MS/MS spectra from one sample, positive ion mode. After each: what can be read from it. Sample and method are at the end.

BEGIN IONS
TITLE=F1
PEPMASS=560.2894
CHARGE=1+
90.055 823 C3H8NO2+
209.133 306 C16H17+
227.143 242 C16H19O+
319.242 423 C24H31+
337.252 780 C24H33O+
426.300 999 C24H42O6+•
427.303 335
436.200 996 C19H34NO8S+
437.202 306
444.311 256
END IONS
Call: C27H46NO9S+; most likely C27H45NO9S as [M+H]+. No structure assigned. RT = 216 s

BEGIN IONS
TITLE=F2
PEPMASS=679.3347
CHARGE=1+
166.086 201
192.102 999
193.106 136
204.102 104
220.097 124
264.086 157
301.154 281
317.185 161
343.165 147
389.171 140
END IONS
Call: No confident match or formula. RT = 226 s

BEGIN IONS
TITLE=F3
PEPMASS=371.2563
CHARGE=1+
107.085 676 C8H11+
119.085 418 C9H11+
133.101 432 C10H13+
145.101 318 C11H13+
147.117 415 C11H15+
159.117 388 C12H15+
211.148 311 C16H19+
247.169 427 C16H23O2+
261.184 432 C17H25O2+
355.262 999
END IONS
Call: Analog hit: 6a,12a-Dihydroxylithocholic acid | CC(CCC(=O)O)C1CCC2C3CC(O)C4CC(O)CCC4(C)C3CC(O)C12C | [M+H-2H2O]+ | delta -2.0157 | -H2. (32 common, 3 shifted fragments) Ion formula C24H35O3+. The scaffold is a hypothesis. RT = 231 s

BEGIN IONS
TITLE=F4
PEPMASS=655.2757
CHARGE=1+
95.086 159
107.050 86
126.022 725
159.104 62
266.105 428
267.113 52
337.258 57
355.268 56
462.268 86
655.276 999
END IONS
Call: Not annotated. RT = 258 s

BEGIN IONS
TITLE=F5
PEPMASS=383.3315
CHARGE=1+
81.070 565 C6H9+
95.086 459 C7H11+
109.101 439 C8H13+
133.101 259 C10H13+
135.117 260 C10H15+
147.117 307 C11H15+
159.117 410 C12H15+
161.133 323 C12H17+
367.299 372
383.331 999 C27H43O+ (precursor)
END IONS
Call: Putatively 24-oxocholesterol (LMST01010133) (C27H44O2, [M+H-H2O]+): C1CC2(C)C(=CCC3C2CCC2(C)C(C(C)CCC(=O)C(C)C)CCC32)CC1O. RT = 293 s

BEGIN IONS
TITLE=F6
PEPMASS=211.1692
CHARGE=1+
55.055 334 C4H7+
69.070 492 C5H9+
81.070 494 C6H9+
83.086 572 C6H11+
95.086 810 C7H11+
97.101 533 C7H13+
109.101 500 C8H13+
133.102 396 C10H13+ (C3H10O2 lost)
175.148 999 C13H19+ (2 H2O lost)
193.159 566 C13H21O+ (H2O lost)
END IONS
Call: The ion is C13H23O2+. RT = 321 s

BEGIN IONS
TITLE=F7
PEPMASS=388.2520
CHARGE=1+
67.055 70 C5H7+
81.070 132 C6H9+
95.086 131 C7H11+
109.101 91 C8H13+
126.022 999 C2H8NO3S+
165.091 78 C10H13O2+
223.064 119
225.043 89
299.061 75
371.295 125
END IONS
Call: C20H38NO4S+; most likely C20H37NO4S as [M+H]+. No structure assigned. RT = 324 s

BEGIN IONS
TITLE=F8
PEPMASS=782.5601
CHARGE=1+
57.070 62 C4H9+
81.070 56 C6H9+
83.086 49 C6H11+
86.096 469 C5H12N+
95.085 84 C7H11+
109.101 47 C8H13+
146.982 999 C2H5NaO4P+
184.073 927
577.518 49
599.501 110
END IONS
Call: The ion is C42H82NNaO8P+. RT = 337 s

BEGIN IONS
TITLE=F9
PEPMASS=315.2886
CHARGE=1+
57.070 660 C4H9+
69.070 766 C5H9+
81.070 673 C6H9+
83.086 822 C6H11+
95.085 856 C7H11+
97.101 819 C7H13+
121.101 820 C9H13+
135.117 929 C10H15+
247.242 999 C18H31+ (CH8O3 lost)
265.252 785 C18H33O+ (CH6O2 lost)
END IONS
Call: C19H39O3+; most likely C19H38O3 as [M+H]+. No structure assigned. RT = 345 s.
Chance of each structure for C19H38O3 [M+H]+: methyl 8-hydroxyoctadecanoate, CCCCCCCCCCC(O)CCCCCCC(=O)OC: 0.06; methyl (9R)-9-hydroxyoctadecanoate, CCCCCCCCCC(O)CCCCCCCC(=O)OC: 0.04; methyl 13-hydroxyoctadecanoate, CCCCCC(O)CCCCCCCCCCCC(=O)OC: 0.03; Octadecanoic acid, 7-hydroxy-, methyl ester, CCCCCCCCCCCC(O)CCCCCC(=O)OC: 0.03; other: 0.84

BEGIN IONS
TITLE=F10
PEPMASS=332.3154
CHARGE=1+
57.070 506 C4H9+
69.070 562 C5H9+
81.070 541 C6H9+
83.086 493 C6H11+
95.085 625 C7H11+
97.101 503 C7H13+
135.117 539 C10H15+
247.242 978 C18H31+ (CH11NO3 lost)
265.252 999 C18H33O+ (CH9NO2 lost)
297.278 957 C19H37O2+ (H2O + NH3 lost)
END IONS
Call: The ion is C19H42NO3+. RT = 346 s

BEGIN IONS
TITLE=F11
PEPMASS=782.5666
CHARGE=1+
57.070 55 C4H9+
69.070 54 C5H9+
81.070 59 C6H9+
83.086 57 C6H11+
86.096 421 C5H12N+
95.085 89 C7H11+
109.101 49 C8H13+
146.982 999 C2H5NaO4P+
184.073 176
599.500 92
END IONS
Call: Best ion formula, uncertain: C42H82NNaO8P+. RT = 465 s

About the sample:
Organism: Mus musculus
Mass spectrometer: Q-Exactive
Preparation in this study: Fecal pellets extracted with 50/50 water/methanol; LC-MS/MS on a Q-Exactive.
This injection: genotype: LDLR knockout; extract: 50/50 water/methanol; treatment: room air control; time: collection 3; cage: 7; setting: On counter; dose: 6 weeks; medium: high-fat diet; material: feces; latitude and longitude as deposited: 32.84 N, 117.26 W
Study: Mouse Fecal Metabolites
